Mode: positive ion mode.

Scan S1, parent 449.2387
(229.1549,100) (C11H21N2O3+)
(136.0758,17) (C8H10NO+)
(279.1337,16) (C14H19N2O4+)
(193.0972,13) (C10H13N2O2+)
(183.1493,5) (C10H19N2O+)
(449.2335,4)
(86.0966,3)
(143.1178,2)
-> Likely formula C22H32N4O6 ([M+H]+, ion C22H33N4O6+). Likely class: Polypeptides. (p = 1.00). tR 2.2 min.

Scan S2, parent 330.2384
(171.1493,100) (C9H19N2O+)
(199.1441,47) (C10H19N2O2+)
(185.1649,42) (C10H21N2O+)
(86.0966,38) (C5H12N+)
(213.1599,20) (C11H21N2O2+)
(231.1705,10) (C11H23N2O3+)
(128.1071,5) (C7H14NO+)
(217.1550,4) (C10H21N2O3+)
(132.1019,4) (C6H14NO2+)
-> Likely formula C16H31N3O4 ([M+H]+, ion C16H32N3O4+). (p = 0.99). tR 2.1 min.
Candidates for C16H31N3O4 [M+H]+, with the chance of each: Val-Val-Ile, CCC(C)C(NC(=O)C(NC(=O)C(N)C(C)C)C(C)C)C(=O)O, p=0.23 | Val-Val-Leu, CC(C)CC(NC(=O)C(NC(=O)C(N)C(C)C)C(C)C)C(=O)O, p=0.16 | not listed, p=0.61

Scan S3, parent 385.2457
(229.1549,100) (C11H21N2O3+)
(215.1394,75) (C10H19N2O3+)
(129.1023,12) (C6H13N2O+)
(143.1180,11) (C7H15N2O+)
(86.0966,5) (C5H12N+)
(183.1494,4)
(116.0707,4)
(169.1337,2)
(171.1130,2)
(157.0973,2)
(155.0817,2)
-> Likely formula C18H32N4O5 ([M+H]+, ion C18H33N4O5+). Likely class: Polypeptides. (p = 1.00). tR 2.1 min.
Candidates for C18H32N4O5 [M+H]+, with the chance of each: CC(C)CC(NC(=O)C1CCCN1C(=O)CNC(=O)C(N)C(C)C)C(=O)O (in silico), p=0.06 | CCC(C)C(NC(=O)C1CCCN1C(=O)CNC(=O)C(N)C(C)C)C(=O)O (in silico), p=0.05 | not listed, p=0.89

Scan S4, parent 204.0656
(161.0598,100) (C10H9O2+)
(204.0656,86) (C11H10NO3+ precursor)
(187.0390,68) (C11H7O3+)
(159.0442,15) (C10H7O2+)
(131.0491,11) (C9H7O+)
(133.0648,3)
(103.0542,2)
-> Composition C11H10NO3+; not identified further. (p = 0.99). tR 2.3 min.

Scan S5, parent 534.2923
(213.1234,100) (C10H17N2O3+)
(86.0966,17) (C5H12N+)
(116.0706,13) (C5H10NO2+)
(279.1335,9) (C14H19N2O4+)
(326.2073,8) (C16H28N3O4+)
(211.1442,7) (C11H19N2O2+)
(183.1492,4)
(181.0970,3)
(391.2345,3)
(209.0921,2)
-> Likely formula C26H39N5O7 ([M+H]+, ion C26H40N5O7+). (p = 0.94). tR 2.2 min.

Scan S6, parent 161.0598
(105.0336,100) (C7H5O+)
(161.0598,80) (C10H9O2+ precursor)
(133.0648,79) (C9H9O+)
(115.0543,20) (C9H7+)
(117.0699,10) (C9H9+)
(105.0698,5) (C8H9+)
(95.0492,3)
(103.0543,3)
(131.1200,2)
-> Composition C10H9O2+; not identified further. (p = 1.00). tR 2.2 min.

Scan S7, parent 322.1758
(129.1023,100) (C6H13N2O+)
(120.0808,43) (C8H10N+)
(166.0864,40) (C9H12NO2+)
(157.0973,21) (C7H13N2O2+)
(118.0686,2)
-> Likely formula C16H23N3O4 ([M+H]+, ion C16H24N3O4+). (p = 1.00). tR 2.1 min.

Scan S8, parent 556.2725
(556.2747,100) (C26H39N5NaO7+ precursor)
(459.2213,26) (C21H32N4NaO6+)
(362.1688,11)
(316.1627,4)
(344.1594,2)
(138.0525,2) (C5H9NNaO2+)
(231.0743,2) (C10H12N2NaO3+)
(249.0851,2) (C10H14N2NaO4+)
(235.1064,2) (C10H16N2NaO3+)
(251.1378,1)
(528.2801,1)
(230.0895,1)
(229.1550,1)
(492.2446,1)
(348.1930,1)
-> Likely formula C26H39N5O7 ([M+Na]+, ion C26H39N5NaO7+). Likely class: Polypeptides. (p = 0.99). tR 2.3 min.
Candidates for C26H39N5O7 [M+Na]+, with the chance of each: CCC(C)C(NC(=O)C1CCCN1C(=O)C1CCC(=O)N1)C(=O)N1CCCC1C(=O)N1CCCC1C(=O)O (in silico), p=0.09 | CC(C)CC(NC(=O)C1CCCN1C(=O)C1CCC(=O)N1)C(=O)N1CCCC1C(=O)N1CCCC1C(=O)O (in silico), p=0.04 | not listed, p=0.87

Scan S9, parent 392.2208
(233.1316,100) (C10H21N2O2S+)
(169.1337,50) (C9H17N2O+)
(229.1548,33) (C11H21N2O3+)
(261.1255,32) (C11H21N2O3S+)
(392.2201,25) (C17H34N3O5S+ precursor)
(86.0966,22) (C5H12N+)
(136.0757,19) (C8H10NO+)
(328.2227,14) (C16H30N3O4+)
(279.1342,12)
(124.1124,10) (C8H14N+)
(149.0235,9) (C8H5O3+)
(141.1022,9) (C7H13N2O+)
(132.1015,6) (C6H14NO2+)
(130.0320,6) (C5H8NOS+)
(374.2106,5) (C17H32N3O4S+)
(116.0708,5) (C5H10NO2+)
(150.0271,5)
(183.1492,4)
(197.1292,4)
(148.0427,3)
(255.1711,3)
(288.1711,2)
-> Likely formula C17H33N3O5S ([M+H]+, ion C17H34N3O5S+). Likely class: Polypeptides. (p = 0.98). tR 2.2 min.

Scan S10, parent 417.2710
(159.1130,100) (C7H15N2O2+)
(187.1078,81) (C8H15N2O3+)
(231.1704,68) (C11H23N2O3+)
(286.1758,19) (C13H24N3O4+)
(86.0966,17) (C5H12N+)
(241.1547,8) (C12H21N2O3+)
(132.1020,8) (C6H14NO2+)
(87.0554,6) (C3H7N2O+)
(114.0914,6) (C6H12NO+)
(185.1649,3)
(247.1287,3)
(190.1071,2)
(223.1081,2)
(171.1492,2)
-> Likely formula C19H36N4O6 ([M+H]+, ion C19H37N4O6+). (p = 0.99). tR 2.3 min.
Candidates for C19H36N4O6 [M+H]+, with the chance of each: CC(C)CC(NC(=O)C(NC(=O)C(NC(=O)C(N)CO)C(C)C)C(C)C)C(=O)O (in silico), p=0.12 | CCC(C)C(NC(=O)C(NC(=O)C(NC(=O)C(N)CO)C(C)C)C(C)C)C(=O)O (in silico), p=0.05 | not listed, p=0.83

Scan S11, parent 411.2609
(215.1393,100) (C10H19N2O3+)
(197.1284,36) (C10H17N2O2+)
(153.1023,36) (C8H13N2O+)
(298.1756,34) (C14H24N3O4+)
(169.1336,29) (C9H17N2O+)
(181.0973,13) (C9H13N2O2+)
(411.2624,11) (C20H35N4O5+ precursor)
(213.1237,8) (C10H17N2O3+)
(98.0965,5) (C6H12N+)
(365.2549,5) (C19H33N4O3+)
(112.1122,5) (C7H14N+)
(141.1385,4) (C8H17N2+)
(294.1802,4)
(113.0711,3)
(238.1418,3)
(116.0704,3)
(86.0967,3)
(187.1082,2)
-> Likely formula C20H34N4O5 ([M+H]+, ion C20H35N4O5+). Likely class: Polypeptides. (p = 0.96). tR 2.2 min.

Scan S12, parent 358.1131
(137.0234,100) (C7H5O3+)
(212.0555,94) (C9H10NO5+)
(85.0286,74) (C4H5O2+)
(103.0754,28) (C5H11O2+)
(89.0598,21) (C4H9O2+)
(129.0547,21) (C6H9O3+)
(133.0860,15) (C6H13O3+)
(341.2173,14)
(147.1016,12) (C7H15O3+)
(254.1859,11)
(98.0965,7) (C6H12N+)
(211.1809,7)
(86.0965,6) (C5H12N+)
(177.1125,5)
(213.1232,5)
(241.1173,3)
(76.0396,3)
(229.0961,3)
(116.0707,3)
(312.1916,2)
(87.0442,2)
(156.1022,2)
(201.1232,2)
(326.2437,2)
-> Likely formula C15H19NO9 ([M+H]+, ion C15H20NO9+). (p = 0.99). tR 2.2 min.

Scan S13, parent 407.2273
(407.2271,100) (C18H32N4NaO5+ precursor)
(294.1419,42) (C12H21N3NaO4+)
(197.0897,13) (C7H14N2NaO3+)
(308.1577,10) (C13H23N3NaO4+)
(138.0525,7) (C5H9NNaO2+)
(86.0965,3) (C5H12N+)
(211.1062,3) (C8H16N2NaO3+)
(146.0601,3) (C9H8NO+)
(120.0808,3) (C8H10N+)
(129.1021,2) (C6H13N2O+)
(84.0811,2) (C5H10N+)
-> Likely formula C18H32N4O5 ([M+Na]+, ion C18H32N4NaO5+). (p = 0.93). tR 2.2 min.

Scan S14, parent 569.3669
(101.0710,100) (C4H9N2O+)
(86.0965,80) (C5H12N+)
(215.1394,72) (C10H19N2O3+)
(355.2341,58) (C17H31N4O4+)
(199.1804,56) (C11H23N2O+)
(84.0445,43) (C4H6NO+)
(244.1290,39) (C10H18N3O4+)
(227.1755,33) (C12H23N2O2+)
(325.1871,32) (C15H25N4O4+)
(118.0863,21) (C5H12NO2+)
(213.1233,16) (C10H17N2O3+)
(209.0924,13) (C10H13N2O3+)
(181.0972,13) (C9H13N2O2+)
(208.1081,12) (C10H14N3O2+)
(326.1700,12)
(352.1842,11) (C12H26N5O7+)
(147.0767,11) (C5H11N2O3+)
(343.1977,8) (C15H27N4O5+)
(242.1503,7) (C11H20N3O3+)
(180.1133,6) (C9H14N3O+)
(185.1654,4)
(227.1034,3)
(270.1446,3)
(213.1599,3)
(355.1928,3)
(85.0287,2)
(357.2138,2)
-> Likely formula C27H48N6O7 ([M+H]+, ion C27H49N6O7+). Likely class: Polypeptides. (p = 0.97). tR 2.3 min.

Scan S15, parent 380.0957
(234.0375,100) (C9H9NNaO5+)
(159.0054,26) (C7H4NaO3+)
(305.0627,24) (C13H14NaO7+)
(380.0958,9) (C15H19NNaO9+ precursor)
(202.0110,6) (C8H5NNaO4+)
(129.1022,4)
(348.0692,4) (C14H15NNaO8+)
(120.0808,4)
(166.0865,3)
(224.1111,2)
-> Likely formula C15H19NO9 ([M+Na]+, ion C15H19NNaO9+). Likely class: Organooxygen compounds. (p = 0.99). tR 2.2 min.

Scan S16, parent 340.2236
(167.1544,100) (C10H19N2+)
(223.1443,76) (C12H19N2O2+)
(340.2240,64) (C17H30N3O4+ precursor)
(195.1492,55) (C11H19N2O+)
(243.1703,39) (C12H23N2O3+)
(84.0809,35) (C5H10N+)
(86.0966,34) (C5H12N+)
(98.0965,30) (C6H12N+)
(209.1285,19) (C11H17N2O2+)
(153.1386,19) (C9H17N2+)
(187.1077,17) (C8H15N2O3+)
(181.1335,15) (C10H17N2O+)
(196.1331,14) (C11H18NO2+)
(141.1021,10) (C7H13N2O+)
(197.1649,9) (C11H21N2O+)
(254.1864,9) (C13H24N3O2+)
(241.1546,6) (C12H21N2O3+)
(225.1590,5) (C12H21N2O2+)
(103.0392,4)
(100.0760,4)
(172.0723,3)
(116.0708,3)
(126.1281,3)
(130.0866,3)
(140.1442,3)
(227.1400,3)
(169.1698,2)
(294.0759,2)
(280.0613,2)
-> Likely formula C17H29N3O4 ([M+H]+, ion C17H30N3O4+). (p = 0.88). tR 2.2 min.

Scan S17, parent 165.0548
(165.0547,100) (C9H9O3+ precursor)
(122.0363,23) (C7H6O2+•)
(147.0441,22) (C9H7O2+)
(123.0804,7)
(109.0284,7) (C6H5O2+)
(150.0312,5) (C8H6O3+•)
(121.0284,5) (C7H5O2+)
(95.0492,5) (C6H7O+)
(137.0234,4) (C7H5O3+)
(119.0855,3)
(79.0545,3) (C6H7+)
(147.0806,3)
(95.0856,3)
(105.0337,3) (C7H5O+)
(91.0541,2) (C7H7+)
(109.0648,2) (C7H9O+)
(107.0492,2) (C7H7O+)
(137.0598,1) (C8H9O2+)
(121.1012,1)
(141.9789,1)
(81.0701,1) (C6H9+)
(137.0959,1)
(105.0699,1)
(92.0258,1)
(77.0388,1)
-> Composition C9H9O3+; not identified further. (p = 1.00). tR 2.2 min.

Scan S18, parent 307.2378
(178.1592,100) (C12H20N+)
(307.2372,77) (C18H31N2O2+ precursor)
(86.0966,26) (C5H12N+)
(84.0810,19) (C5H10N+)
(263.2481,8) (C17H31N2+)
(130.0864,7) (C6H12NO2+)
(156.1384,5) (C9H18NO+)
(144.1020,4)
(148.0504,3)
(289.1153,3)
(289.2258,3)
(164.1433,3)
(112.0753,3)
(221.1051,3)
(275.1389,3)
-> Composition C18H31N2O2+; not identified further. Likely class: Carboxylic acids and derivatives. (p = 0.98). tR 2.1 min.

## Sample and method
Source: Amycolatopsis
Instrument: Q-Exactive
Preparation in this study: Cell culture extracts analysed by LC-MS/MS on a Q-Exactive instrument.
Study design: Non-targeted MS/MS profiling of extracts from Amycolatopsis cell cultures, with blank runs included.
Method: Q-Exactive LC-MS/MS
Material: cell culture extract
Study: Amycolatopsis Extracts
Accession: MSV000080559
